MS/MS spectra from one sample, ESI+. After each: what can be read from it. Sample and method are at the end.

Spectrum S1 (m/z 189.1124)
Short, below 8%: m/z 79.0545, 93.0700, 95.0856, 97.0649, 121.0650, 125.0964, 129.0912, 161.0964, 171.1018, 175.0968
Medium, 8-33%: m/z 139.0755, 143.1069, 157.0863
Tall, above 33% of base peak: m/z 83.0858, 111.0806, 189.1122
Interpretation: Composition C9H17O4+; not identified further. Observed at 8.2 min.
Peak formulas, by exact mass: 83.0858 C6H11+; 93.0700 C7H9+ (C2H8O4 lost); 111.0806 C7H11O+ (C2H6O3 lost); 121.0650 C8H9O+ (CH8O3 lost); 129.0912 C7H13O2+ (C2H4O2 lost); 139.0755 C8H11O2+ (CH6O2 lost); 143.1069 C8H15O2+ (CH2O2 lost); 157.0863 C8H13O3+ (CH4O lost); 189.1122 precursor

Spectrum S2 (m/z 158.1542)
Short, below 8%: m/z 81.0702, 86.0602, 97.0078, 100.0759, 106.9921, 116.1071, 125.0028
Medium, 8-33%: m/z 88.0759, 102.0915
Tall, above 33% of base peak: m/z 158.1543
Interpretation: Likely formula C9H19NO ([M+H]+, ion C9H20NO+). Observed at 8.1 min.
Peak formulas, by exact mass: 88.0759 C4H10NO+ (C5H10 lost); 100.0759 C5H10NO+ (C4H10 lost); 102.0915 C5H12NO+ (C4H8 lost); 116.1071 C6H14NO+ (C3H6 lost); 158.1543 precursor
Structure candidates for C9H19NO [M+H]+, most likely first: Nonanamide, CCCCCCCCC(N)=O (0.30); not listed (0.70)

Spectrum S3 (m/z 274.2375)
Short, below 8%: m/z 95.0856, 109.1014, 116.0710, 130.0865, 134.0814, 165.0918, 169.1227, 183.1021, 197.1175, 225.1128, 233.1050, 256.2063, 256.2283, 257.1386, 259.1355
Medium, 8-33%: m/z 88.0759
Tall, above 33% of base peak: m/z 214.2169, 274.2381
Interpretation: Composition C15H32NO3+; not identified further. Observed at 7.9 min.
Peak formulas, by exact mass: 88.0759 C4H10NO+; 109.1014 C8H13+; 116.0710 C5H10NO2+; 134.0814 C5H12NO3+; 214.2169 C13H28NO+ (C2H4O2 lost); 256.2283 C15H30NO2+ (H2O lost); 274.2381 precursor

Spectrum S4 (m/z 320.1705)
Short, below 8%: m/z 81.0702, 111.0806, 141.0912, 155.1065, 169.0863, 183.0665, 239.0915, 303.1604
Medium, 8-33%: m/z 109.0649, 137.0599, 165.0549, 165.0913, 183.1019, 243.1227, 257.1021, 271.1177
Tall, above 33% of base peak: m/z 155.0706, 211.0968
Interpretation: Likely formula C14H22O7 ([M+NH4]+, ion C14H26NO7+). Observed at 8.4 min.
Peak formulas, by exact mass: 109.0649 C7H9O+; 111.0806 C7H11O+; 137.0599 C8H9O2+; 141.0912 C8H13O2+; 155.0706 C8H11O3+; 155.1065 C9H15O2+; 165.0549 C9H9O3+; 165.0913 C10H13O2+; 169.0863 C9H13O3+; 183.1019 C10H15O3+; 211.0968 C11H15O4+; 239.0915 C12H15O5+ (C2H11NO2 lost); 243.1227 C12H19O5+ (C2H7NO2 lost); 257.1021 C12H17O6+ (C2H9NO lost); 271.1177 C13H19O6+ (CH7NO lost)

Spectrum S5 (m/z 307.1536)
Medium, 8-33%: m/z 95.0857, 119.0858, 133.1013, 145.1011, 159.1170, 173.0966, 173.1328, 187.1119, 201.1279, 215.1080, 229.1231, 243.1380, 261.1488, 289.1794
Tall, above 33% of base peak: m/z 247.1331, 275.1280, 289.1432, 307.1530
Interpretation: Composition C17H23O5+; not identified further. Observed at 7.7 min.
Peak formulas, by exact mass: 95.0857 C7H11+; 119.0858 C9H11+; 133.1013 C10H13+; 145.1011 C11H13+; 159.1170 C12H15+; 173.0966 C12H13O+; 173.1328 C13H17+; 187.1119 C13H15O+; 201.1279 C14H17O+; 229.1231 C15H17O2+ (C2H6O3 lost); 243.1380 C16H19O2+ (CH2O2 + H2O lost); 247.1331 C15H19O3+ (C2H4O2 lost); 261.1488 C16H21O3+ (CH2O2 lost); 275.1280 C16H19O4+ (CH4O lost); 289.1432 C17H21O4+ (H2O lost); 307.1530 precursor

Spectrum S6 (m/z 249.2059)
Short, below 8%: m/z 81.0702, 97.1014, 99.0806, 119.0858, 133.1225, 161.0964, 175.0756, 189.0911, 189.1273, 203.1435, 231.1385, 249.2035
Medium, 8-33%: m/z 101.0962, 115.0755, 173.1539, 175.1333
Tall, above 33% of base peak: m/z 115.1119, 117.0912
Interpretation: Likely formula C13H28O4 ([M+H]+, ion C13H29O4+). Class: Organooxygen compounds. Observed at 7.9 min.
Peak formulas, by exact mass: 99.0806 C6H11O+; 101.0962 C6H13O+; 115.0755 C6H11O2+; 115.1119 C7H15O+; 117.0912 C6H13O2+; 173.1539 C10H21O2+ (C3H8O2 lost); 175.1333 C9H19O3+ (C4H10O lost); 249.2035 precursor

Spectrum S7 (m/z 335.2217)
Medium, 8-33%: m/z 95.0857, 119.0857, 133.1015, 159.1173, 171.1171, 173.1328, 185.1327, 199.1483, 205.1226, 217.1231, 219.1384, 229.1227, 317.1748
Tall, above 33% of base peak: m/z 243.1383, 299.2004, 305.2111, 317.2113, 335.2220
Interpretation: Composition C20H31O4+; not identified further. Observed at 8.1 min.
Peak formulas, by exact mass: 95.0857 C7H11+; 119.0857 C9H11+; 133.1015 C10H13+; 159.1173 C12H15+; 171.1171 C13H15+; 173.1328 C13H17+; 185.1327 C14H17+; 199.1483 C15H19+; 205.1226 C13H17O2+; 217.1231 C14H17O2+; 219.1384 C14H19O2+; 299.2004 C20H27O2+ (2 H2O lost); 305.2111 C19H29O3+ (CH2O lost); 317.2113 C20H29O3+ (H2O lost); 335.2220 precursor

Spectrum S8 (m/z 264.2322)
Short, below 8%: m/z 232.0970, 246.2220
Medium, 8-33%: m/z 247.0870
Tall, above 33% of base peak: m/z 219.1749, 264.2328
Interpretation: Composition C17H30NO+; not identified further. Class: Benzene and substituted derivatives. Observed at 8.0 min.
Peak formulas, by exact mass: 219.1749 C15H23O+ (C2H7N lost); 264.2328 precursor

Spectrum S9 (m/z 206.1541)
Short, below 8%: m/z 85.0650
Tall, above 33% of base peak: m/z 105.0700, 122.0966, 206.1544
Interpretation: Likely formula C13H19NO ([M+H]+, ion C13H20NO+). Class: Fatty Acyls. Observed at 7.8 min.
Peak formulas, by exact mass: 85.0650 C5H9O+; 105.0700 C8H9+; 122.0966 C8H12N+ (C5H8O lost); 206.1544 precursor
Structure candidates for C13H19NO [M+H]+, most likely first: N-(2-phenylethyl)pentanamide, CCCCC(=O)NCCc1ccccc1 (0.19); 3-methyl-n-(2-phenylethyl)butanamide, CC(C)CC(=O)NCCc1ccccc1 (0.19); 2-Methylbutyric acid 2-phenylethylamide, CCC(C)C(=O)NCCc1ccccc1 (0.03); not listed (0.59)

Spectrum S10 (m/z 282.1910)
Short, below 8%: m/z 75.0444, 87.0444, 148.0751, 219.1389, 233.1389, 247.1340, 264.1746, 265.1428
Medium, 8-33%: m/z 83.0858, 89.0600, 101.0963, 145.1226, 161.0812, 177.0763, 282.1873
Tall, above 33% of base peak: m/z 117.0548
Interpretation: Likely formula C12H24O6 ([M+NH4]+, ion C12H28NO6+). Class: Carboxylic acids and derivatives. Observed at 7.7 min.
Peak formulas, by exact mass: 83.0858 C6H11+; 89.0600 C4H9O2+; 101.0963 C6H13O+; 117.0548 C5H9O3+; 145.1226 C8H17O2+; 233.1389 C11H21O5+ (CH7NO lost)

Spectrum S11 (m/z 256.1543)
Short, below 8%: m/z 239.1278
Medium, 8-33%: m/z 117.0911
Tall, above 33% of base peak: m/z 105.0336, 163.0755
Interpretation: Composition C13H22NO4+; not identified further. Class: Benzene and substituted derivatives. Observed at 7.6 min.
Peak formulas, by exact mass: 105.0336 C7H5O+; 117.0911 C6H13O2+; 163.0755 C10H11O2+ (C3H11NO2 lost); 239.1278 C13H19O4+ (NH3 lost)

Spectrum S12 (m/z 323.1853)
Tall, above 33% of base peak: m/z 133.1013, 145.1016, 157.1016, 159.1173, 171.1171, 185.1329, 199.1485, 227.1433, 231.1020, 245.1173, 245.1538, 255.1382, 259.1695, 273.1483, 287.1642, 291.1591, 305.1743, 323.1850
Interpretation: Composition C18H27O5+; not identified further. Observed at 8.0 min.
Peak formulas, by exact mass: 133.1013 C10H13+; 145.1016 C11H13+; 157.1016 C12H13+; 159.1173 C12H15+; 171.1171 C13H15+; 185.1329 C14H17+; 199.1485 C15H19+; 227.1433 C16H19O+ (C2H8O4 lost); 245.1173 C15H17O3+ (C3H10O2 lost); 245.1538 C16H21O2+ (C2H6O3 lost); 255.1382 C17H19O2+ (CH8O3 lost); 259.1695 C17H23O2+ (CH2O2 + H2O lost); 273.1483 C17H21O3+ (CH6O2 lost); 287.1642 C18H23O3+ (2 H2O lost); 291.1591 C17H23O4+ (CH4O lost); 305.1743 C18H25O4+ (H2O lost); 323.1850 precursor

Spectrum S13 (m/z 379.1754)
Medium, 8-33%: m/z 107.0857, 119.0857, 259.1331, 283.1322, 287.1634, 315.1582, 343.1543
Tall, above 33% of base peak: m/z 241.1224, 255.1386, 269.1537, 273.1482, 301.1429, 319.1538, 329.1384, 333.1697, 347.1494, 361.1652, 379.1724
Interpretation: Not annotated. Observed at 7.6 min.

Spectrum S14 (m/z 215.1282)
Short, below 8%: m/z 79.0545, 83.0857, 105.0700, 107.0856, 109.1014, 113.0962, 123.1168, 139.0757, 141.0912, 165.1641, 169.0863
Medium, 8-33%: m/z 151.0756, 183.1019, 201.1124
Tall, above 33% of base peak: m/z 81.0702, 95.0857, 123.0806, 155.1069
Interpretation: Likely formula C11H18O4 ([M+H]+, ion C11H19O4+). Observed at 8.3 min.
Peak formulas, by exact mass: 79.0545 C6H7+; 81.0702 C6H9+; 95.0857 C7H11+; 105.0700 C8H9+; 109.1014 C8H13+; 123.0806 C8H11O+ (C3H8O3 lost); 123.1168 C9H15+ (C2H4O4 lost); 141.0912 C8H13O2+ (C3H6O2 lost); 151.0756 C9H11O2+ (C2H8O2 lost); 155.1069 C9H15O2+ (C2H4O2 lost); 183.1019 C10H15O3+ (CH4O lost); 201.1124 C10H17O4+ (CH2 lost)

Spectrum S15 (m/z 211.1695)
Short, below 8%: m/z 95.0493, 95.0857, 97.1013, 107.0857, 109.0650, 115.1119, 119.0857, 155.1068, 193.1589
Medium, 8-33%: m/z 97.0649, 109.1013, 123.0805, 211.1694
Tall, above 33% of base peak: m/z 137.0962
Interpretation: Composition C13H23O2+; not identified further. Observed at 8.5 min.
Peak formulas, by exact mass: 95.0857 C7H11+; 97.0649 C6H9O+; 109.1013 C8H13+; 123.0805 C8H11O+ (C5H12O lost); 137.0962 C9H13O+ (C4H10O lost); 211.1694 precursor

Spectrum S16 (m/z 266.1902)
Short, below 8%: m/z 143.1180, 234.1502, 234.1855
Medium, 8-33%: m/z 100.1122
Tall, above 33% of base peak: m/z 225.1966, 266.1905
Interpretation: No confident match or formula. Observed at 8.5 min.

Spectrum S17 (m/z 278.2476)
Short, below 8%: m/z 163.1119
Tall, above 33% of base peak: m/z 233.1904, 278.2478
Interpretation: Composition C18H32NO+; not identified further. Class: Benzene and substituted derivatives. Observed at 8.4 min.
Peak formulas, by exact mass: 163.1119 C11H15O+; 233.1904 C16H25O+ (C2H7N lost); 278.2478 precursor

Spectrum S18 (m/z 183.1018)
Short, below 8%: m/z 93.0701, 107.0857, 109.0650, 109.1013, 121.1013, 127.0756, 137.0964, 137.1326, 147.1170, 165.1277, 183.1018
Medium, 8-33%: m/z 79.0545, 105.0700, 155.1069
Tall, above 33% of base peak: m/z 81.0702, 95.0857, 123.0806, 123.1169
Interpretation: Composition C10H15O3+; not identified further. Observed at 8.5 min.
Peak formulas, by exact mass: 79.0545 C6H7+; 81.0702 C6H9+; 95.0857 C7H11+ (C3H4O3 lost); 105.0700 C8H9+ (C2H6O3 lost); 109.1013 C8H13+ (C2H2O3 lost); 121.1013 C9H13+ (CH2O3 lost); 123.0806 C8H11O+ (C2H4O2 lost); 155.1069 C9H15O2+ (CO lost); 183.1018 precursor

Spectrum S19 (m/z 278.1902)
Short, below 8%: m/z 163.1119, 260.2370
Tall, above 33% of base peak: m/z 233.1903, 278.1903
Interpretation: No annotation. Observed at 8.4 min.

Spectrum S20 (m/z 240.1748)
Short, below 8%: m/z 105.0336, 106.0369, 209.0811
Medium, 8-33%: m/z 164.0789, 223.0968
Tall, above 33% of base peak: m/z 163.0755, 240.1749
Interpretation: Not annotated. Observed at 7.6 min.

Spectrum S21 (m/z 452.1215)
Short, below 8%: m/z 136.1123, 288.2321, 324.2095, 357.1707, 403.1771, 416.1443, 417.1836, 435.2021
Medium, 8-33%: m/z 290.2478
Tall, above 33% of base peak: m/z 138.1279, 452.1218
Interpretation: Unassigned. Observed at 8.4 min.

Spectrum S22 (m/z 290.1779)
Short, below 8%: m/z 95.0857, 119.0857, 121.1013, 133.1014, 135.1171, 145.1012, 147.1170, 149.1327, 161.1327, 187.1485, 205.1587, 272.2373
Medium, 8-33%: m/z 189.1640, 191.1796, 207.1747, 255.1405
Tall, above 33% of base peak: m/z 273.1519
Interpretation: Likely formula C14H24O3S ([M+NH4]+, ion C14H28NO3S+). Observed at 8.3 min.
Peak formulas, by exact mass: 133.1014 C10H13+; 147.1170 C11H15+; 149.1327 C11H17+; 161.1327 C12H17+; 187.1485 C14H19+; 189.1640 C14H21+; 191.1796 C14H23+ (H5NO3S lost); 207.1747 C14H23O+ (H5NO2S lost); 273.1519 C14H25O3S+ (NH3 lost)

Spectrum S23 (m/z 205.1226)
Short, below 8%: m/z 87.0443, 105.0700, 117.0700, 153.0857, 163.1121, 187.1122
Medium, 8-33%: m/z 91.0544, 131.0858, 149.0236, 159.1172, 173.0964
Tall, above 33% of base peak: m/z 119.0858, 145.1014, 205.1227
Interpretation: Composition C13H17O2+; not identified further. Observed at 8.0 min.
Peak formulas, by exact mass: 87.0443 C4H7O2+; 91.0544 C7H7+; 119.0858 C9H11+ (C4H6O2 lost); 131.0858 C10H11+ (C3H6O2 lost); 145.1014 C11H13+ (C2H4O2 lost); 159.1172 C12H15+ (CH2O2 lost); 173.0964 C12H13O+ (CH4O lost); 205.1227 precursor

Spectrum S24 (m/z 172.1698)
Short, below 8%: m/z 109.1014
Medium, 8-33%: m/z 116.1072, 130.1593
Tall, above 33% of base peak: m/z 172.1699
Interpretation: Likely formula C10H21NO ([M+H]+, ion C10H22NO+). Class: Carboxylic acids and derivatives. Observed at 8.4 min.
Peak formulas, by exact mass: 109.1014 C8H13+ (C2H9NO lost); 116.1072 C6H14NO+ (C4H8 lost); 130.1593 C8H20N+ (C2H2O lost); 172.1699 precursor
Structure candidates for C10H21NO [M+H]+, most likely first: N,N-Dibutylacetamide, CCCCN(CCCC)C(C)=O (0.17); not listed (0.83)

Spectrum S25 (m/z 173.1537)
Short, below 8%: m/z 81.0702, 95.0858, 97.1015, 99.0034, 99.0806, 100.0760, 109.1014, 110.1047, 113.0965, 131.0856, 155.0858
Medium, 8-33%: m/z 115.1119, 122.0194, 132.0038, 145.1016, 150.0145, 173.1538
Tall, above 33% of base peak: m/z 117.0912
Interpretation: Likely formula C10H20O2 ([M+H]+, ion C10H21O2+). Observed at 8.0 min.
Peak formulas, by exact mass: 81.0702 C6H9+ (C4H12O2 lost); 97.1015 C7H13+ (C3H8O2 lost); 99.0806 C6H11O+ (C4H10O lost); 113.0965 C7H13O+ (C3H8O lost); 115.1119 C7H15O+ (C3H6O lost); 117.0912 C6H13O2+ (C4H8 lost); 173.1538 precursor

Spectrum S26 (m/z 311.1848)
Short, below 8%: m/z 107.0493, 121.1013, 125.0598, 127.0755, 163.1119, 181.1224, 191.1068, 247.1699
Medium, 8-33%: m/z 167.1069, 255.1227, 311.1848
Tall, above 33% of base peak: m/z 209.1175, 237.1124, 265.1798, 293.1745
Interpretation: Composition C17H27O5+; not identified further. Observed at 8.5 min.
Peak formulas, by exact mass: 127.0755 C7H11O2+; 163.1119 C11H15O+; 167.1069 C10H15O2+; 181.1224 C11H17O2+; 191.1068 C12H15O2+; 209.1175 C12H17O3+; 237.1124 C13H17O4+ (C4H10O lost); 255.1227 C13H19O5+ (C4H8 lost); 265.1798 C16H25O3+ (CH2O2 lost); 293.1745 C17H25O4+ (H2O lost); 311.1848 precursor

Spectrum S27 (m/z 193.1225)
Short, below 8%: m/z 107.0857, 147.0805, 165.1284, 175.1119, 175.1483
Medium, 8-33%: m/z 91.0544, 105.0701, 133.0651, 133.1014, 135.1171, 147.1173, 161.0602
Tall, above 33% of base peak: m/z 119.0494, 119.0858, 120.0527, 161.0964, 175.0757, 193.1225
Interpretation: Composition C12H17O2+; not identified further. Observed at 8.0 min.
Peak formulas, by exact mass: 91.0544 C7H7+; 105.0701 C8H9+ (C4H8O2 lost); 107.0857 C8H11+ (C4H6O2 lost); 119.0494 C8H7O+ (C4H10O lost); 119.0858 C9H11+ (C3H6O2 lost); 133.0651 C9H9O+ (C3H8O lost); 133.1014 C10H13+ (C2H4O2 lost); 135.1171 C10H15+ (C2H2O2 lost); 147.0805 C10H11O+ (C2H6O lost); 147.1173 C11H15+ (CH2O2 lost); 161.0964 C11H13O+ (CH4O lost); 165.1284 C11H17O+ (CO lost); 175.1119 C12H15O+ (H2O lost); 193.1225 precursor
Structure candidates for C12H16O2 [M+H]+, most likely first: 1-[4-(2-methoxypropan-2-yl)phenyl]ethanone, COC(C)(C)c1ccc(C(C)=O)cc1 (0.32); not listed (0.68)

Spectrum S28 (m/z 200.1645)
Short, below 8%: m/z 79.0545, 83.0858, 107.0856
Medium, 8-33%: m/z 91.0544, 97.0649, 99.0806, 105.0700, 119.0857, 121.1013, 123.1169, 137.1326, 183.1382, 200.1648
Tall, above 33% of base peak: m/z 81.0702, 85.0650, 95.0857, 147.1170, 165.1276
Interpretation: Composition C11H22NO2+; not identified further. Observed at 7.7 min.
Peak formulas, by exact mass: 79.0545 C6H7+; 81.0702 C6H9+; 83.0858 C6H11+; 85.0650 C5H9O+; 91.0544 C7H7+; 95.0857 C7H11+; 97.0649 C6H9O+; 99.0806 C6H11O+; 105.0700 C8H9+ (C3H13NO2 lost); 107.0856 C8H11+ (C3H11NO2 lost); 119.0857 C9H11+ (C2H11NO2 lost); 121.1013 C9H13+ (C2H9NO2 lost); 123.1169 C9H15+ (C2H7NO2 lost); 137.1326 C10H17+ (CH5NO2 lost); 147.1170 C11H15+ (2 H2O + NH3 lost); 165.1276 C11H17O+ (H2O + NH3 lost); 183.1382 C11H19O2+ (NH3 lost); 200.1648 precursor

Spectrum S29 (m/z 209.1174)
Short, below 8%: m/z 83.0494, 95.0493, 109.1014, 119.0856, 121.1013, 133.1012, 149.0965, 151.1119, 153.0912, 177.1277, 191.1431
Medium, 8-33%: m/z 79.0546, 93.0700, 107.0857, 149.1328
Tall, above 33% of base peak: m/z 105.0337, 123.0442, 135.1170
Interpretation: Composition C12H17O3+; not identified further. Class: Benzene and substituted derivatives. Observed at 8.1 min.
Peak formulas, by exact mass: 79.0546 C6H7+; 83.0494 C5H7O+; 93.0700 C7H9+; 95.0493 C6H7O+; 105.0337 C7H5O+; 107.0857 C8H11+; 109.1014 C8H13+; 121.1013 C9H13+ (C3H4O3 lost); 123.0442 C7H7O2+ (C5H10O lost); 133.1012 C10H13+ (C2H4O3 lost); 135.1170 C10H15+ (C2H2O3 lost); 149.0965 C10H13O+ (C2H4O2 lost); 153.0912 C9H13O2+ (C3H4O lost)

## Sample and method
Source given for the study: environmental samples
MS platform: Q-Exactive
Preparation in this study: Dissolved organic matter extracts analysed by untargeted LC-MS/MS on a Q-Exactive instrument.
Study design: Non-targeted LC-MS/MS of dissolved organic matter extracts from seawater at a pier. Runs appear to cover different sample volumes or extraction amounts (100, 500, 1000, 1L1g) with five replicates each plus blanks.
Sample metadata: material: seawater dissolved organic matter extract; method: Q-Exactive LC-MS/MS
Study: DOM Scripps Pier - 02162016
